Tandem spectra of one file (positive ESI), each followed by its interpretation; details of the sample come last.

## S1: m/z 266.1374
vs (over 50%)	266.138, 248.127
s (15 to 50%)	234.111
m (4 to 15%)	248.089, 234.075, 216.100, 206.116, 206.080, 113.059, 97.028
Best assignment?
Composition C14H20NO4+; not identified further. Estimated probability 1.00. It comes off at 3.2 min.
Peak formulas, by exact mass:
- m/z 97.028 C5H5O2+
- m/z 113.059 C6H9O2+
- m/z 206.080 C11H12NO3+ loss of C3H8O
- m/z 206.116 C12H16NO2+ loss of C2H4O2
- m/z 216.100 C13H14NO2+ loss of CH6O2
- m/z 234.111 C13H16NO3+ loss of CH4O
- m/z 248.127 C14H18NO3+ loss of H2O
- m/z 266.138 C14H20NO4+ (precursor)

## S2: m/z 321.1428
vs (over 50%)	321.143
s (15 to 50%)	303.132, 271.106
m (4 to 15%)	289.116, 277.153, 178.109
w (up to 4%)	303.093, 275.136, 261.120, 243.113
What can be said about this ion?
Likely formula C16H20N2O5 ([M+H]+, ion C16H21N2O5+). Estimated probability 0.79. It comes off at 3.2 min.
Peak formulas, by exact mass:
- m/z 178.109 C10H14N2O+•
- m/z 271.106 C15H15N2O3+ loss of CH6O2
- m/z 277.153 C15H21N2O3+ loss of CO2
- m/z 289.116 C15H17N2O4+ loss of CH4O
- m/z 303.132 C16H19N2O4+ loss of H2O
- m/z 321.143 C16H21N2O5+ (precursor)

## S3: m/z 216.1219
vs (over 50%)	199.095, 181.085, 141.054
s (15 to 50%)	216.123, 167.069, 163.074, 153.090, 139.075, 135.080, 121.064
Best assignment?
Composition C10H18NO4+; not identified further. Estimated probability 1.00. It comes off at 3.2 min.
Peak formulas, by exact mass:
- m/z 121.064 C8H9O+ loss of C2H9NO3
- m/z 135.080 C9H11O+ loss of CH7NO3
- m/z 139.075 C8H11O2+ loss of C2H7NO2
- m/z 141.054 C7H9O3+ loss of C3H9NO
- m/z 153.090 C9H13O2+ loss of CH5NO2
- m/z 163.074 C10H11O2+ loss of 2 H2O + NH3
- m/z 167.069 C9H11O3+ loss of CH7NO
- m/z 181.085 C10H13O3+ loss of H2O + NH3
- m/z 199.095 C10H15O4+ loss of NH3
- m/z 216.123 C10H18NO4+ (precursor)

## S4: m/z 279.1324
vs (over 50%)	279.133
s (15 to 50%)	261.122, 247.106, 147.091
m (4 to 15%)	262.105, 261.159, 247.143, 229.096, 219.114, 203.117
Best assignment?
Composition C14H19N2O4+; not identified further. Estimated probability 0.95. It comes off at 3.2 min.
Peak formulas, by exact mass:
- m/z 147.091 C9H11N2+
- m/z 203.117 C12H15N2O+ loss of C2H4O3
- m/z 229.096 C13H13N2O2+ loss of CH6O2
- m/z 247.106 C13H15N2O3+ loss of CH4O
- m/z 261.122 C14H17N2O3+ loss of H2O
- m/z 262.105 C14H16NO4+ loss of NH3
- m/z 279.133 C14H19N2O4+ (precursor)

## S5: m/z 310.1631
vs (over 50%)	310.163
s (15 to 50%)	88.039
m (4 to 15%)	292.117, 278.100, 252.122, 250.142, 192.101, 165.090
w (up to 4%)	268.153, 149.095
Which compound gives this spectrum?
Composition C16H24NO5+; not identified further. Estimated probability 1.00. It comes off at 3.2 min.
Peak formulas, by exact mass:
- m/z 88.039 C3H6NO2+
- m/z 149.095 C10H13O+
- m/z 165.090 C10H13O2+
- m/z 192.101 C11H14NO2+
- m/z 250.142 C14H20NO3+ loss of C2H4O2
- m/z 252.122 C13H18NO4+ loss of C3H6O
- m/z 268.153 C14H22NO4+ loss of C2H2O
- m/z 310.163 C16H24NO5+ (precursor)

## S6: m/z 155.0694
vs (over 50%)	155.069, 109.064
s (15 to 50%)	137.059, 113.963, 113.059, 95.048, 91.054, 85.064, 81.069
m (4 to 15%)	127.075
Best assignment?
Composition C8H11O3+; not identified further. Possibly formed in the source. Estimated probability 0.99. It comes off at 3.2 min.
Peak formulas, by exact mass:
- m/z 81.069 C6H9+ loss of C2H2O3
- m/z 85.064 C5H9O+ loss of C3H2O2
- m/z 91.054 C7H7+ loss of CH2O2 + H2O
- m/z 95.048 C6H7O+ loss of C2H4O2
- m/z 109.064 C7H9O+ loss of CH2O2
- m/z 113.059 C6H9O2+ loss of C2H2O
- m/z 127.075 C7H11O2+ loss of CO
- m/z 137.059 C8H9O2+ loss of H2O
- m/z 155.069 C8H11O3+ (precursor)

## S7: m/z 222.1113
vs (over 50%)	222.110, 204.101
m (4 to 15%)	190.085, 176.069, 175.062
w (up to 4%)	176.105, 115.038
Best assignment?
Composition C12H16NO3+; not identified further. Estimated probability 1.00. It comes off at 3.2 min.
Peak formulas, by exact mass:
- m/z 115.038 C5H7O3+
- m/z 176.069 C10H10NO2+ loss of C2H6O
- m/z 176.105 C11H14NO+ loss of CH2O2
- m/z 190.085 C11H12NO2+ loss of CH4O
- m/z 204.101 C12H14NO2+ loss of H2O
- m/z 222.110 C12H16NO3+ (precursor)

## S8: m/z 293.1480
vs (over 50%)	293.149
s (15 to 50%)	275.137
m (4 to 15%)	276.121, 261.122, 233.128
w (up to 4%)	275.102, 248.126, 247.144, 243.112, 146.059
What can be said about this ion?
Composition C15H21N2O4+; not identified further. Estimated probability 1.00. It comes off at 3.2 min.
Peak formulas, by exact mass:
- m/z 146.059 C9H8NO+
- m/z 233.128 C13H17N2O2+ loss of C2H4O2
- m/z 243.112 C14H15N2O2+ loss of CH6O2
- m/z 248.126 C14H18NO3+ loss of CH3NO
- m/z 261.122 C14H17N2O3+ loss of CH4O
- m/z 275.137 C15H19N2O3+ loss of H2O
- m/z 276.121 C15H18NO4+ loss of NH3
- m/z 293.149 C15H21N2O4+ (precursor)

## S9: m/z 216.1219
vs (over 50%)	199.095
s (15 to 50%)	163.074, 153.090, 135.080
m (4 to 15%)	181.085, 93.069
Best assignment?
Likely formula C10H14O4 ([M+NH4]+, ion C10H18NO4+). Estimated probability 0.96. It comes off at 3.3 min.
Candidates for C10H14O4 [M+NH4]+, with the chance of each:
- 5-[2-(5-oxooxolan-2-yl)ethyl]oxolan-2-one, O=C1CCC(CCC2CCC(=O)O2)O1 0.05
- 5-methyl-5-[(5-oxooxolan-2-yl)methyl]oxolan-2-one, CC1(CC2CCC(=O)O2)CCC(=O)O1 0.05
- something else 0.90
Peak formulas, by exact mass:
- m/z 93.069 C7H9+
- m/z 135.080 C9H11O+ loss of CH7NO3
- m/z 153.090 C9H13O2+ loss of CH5NO2
- m/z 163.074 C10H11O2+ loss of 2 H2O + NH3
- m/z 181.085 C10H13O3+ loss of H2O + NH3
- m/z 199.095 C10H15O4+ loss of NH3

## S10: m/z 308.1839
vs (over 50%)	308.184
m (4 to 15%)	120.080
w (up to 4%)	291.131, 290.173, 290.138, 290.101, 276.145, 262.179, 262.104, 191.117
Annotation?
Composition C17H26NO4+; not identified further. Estimated probability 0.90. It comes off at 3.3 min.
Candidates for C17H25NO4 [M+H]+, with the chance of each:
- CC(C)CC(CC(=O)C(O)C(N)Cc1ccccc1)C(=O)O 0.29
- something else 0.71
Peak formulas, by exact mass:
- m/z 120.080 C8H10N+
- m/z 262.179 C16H24NO2+ loss of CH2O2
- m/z 290.173 C17H24NO3+ loss of H2O
- m/z 308.184 C17H26NO4+ (precursor)

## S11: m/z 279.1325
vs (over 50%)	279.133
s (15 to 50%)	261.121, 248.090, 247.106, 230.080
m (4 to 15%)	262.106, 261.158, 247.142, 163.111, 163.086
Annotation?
Composition C14H19N2O4+; not identified further. Possibly formed in the source. Estimated probability 0.91. It comes off at 3.3 min.
Peak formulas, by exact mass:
- m/z 163.086 C9H11N2O+
- m/z 163.111 C11H15O+
- m/z 230.080 C13H12NO3+ loss of CH7NO
- m/z 247.106 C13H15N2O3+ loss of CH4O
- m/z 248.090 C13H14NO4+ loss of CH5N
- m/z 261.121 C14H17N2O3+ loss of H2O
- m/z 262.106 C14H16NO4+ loss of NH3
- m/z 279.133 C14H19N2O4+ (precursor)

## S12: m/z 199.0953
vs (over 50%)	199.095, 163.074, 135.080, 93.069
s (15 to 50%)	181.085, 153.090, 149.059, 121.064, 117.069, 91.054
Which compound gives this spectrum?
Composition C10H15O4+; not identified further. Estimated probability 1.00. It comes off at 3.3 min.
Peak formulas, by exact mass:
- m/z 91.054 C7H7+
- m/z 93.069 C7H9+
- m/z 117.069 C9H9+ loss of CH6O4
- m/z 121.064 C8H9O+ loss of C2H6O3
- m/z 135.080 C9H11O+ loss of CH2O2 + H2O
- m/z 149.059 C9H9O2+ loss of CH6O2
- m/z 153.090 C9H13O2+ loss of CH2O2
- m/z 163.074 C10H11O2+ loss of 2 H2O
- m/z 181.085 C10H13O3+ loss of H2O
- m/z 199.095 C10H15O4+ (precursor)

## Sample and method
Listed for the study as a whole: environmental samples, Synechococcus
Acquired on: Q Exactive Plus
Preparation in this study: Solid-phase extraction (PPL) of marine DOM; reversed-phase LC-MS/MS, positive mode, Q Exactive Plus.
Sample: material: marine dissolved organic matter; method: positive mode MS2, Q Exactive Plus
Data set: DOM Inter-Laboratory-LCMS-2021-Lab030
MassIVE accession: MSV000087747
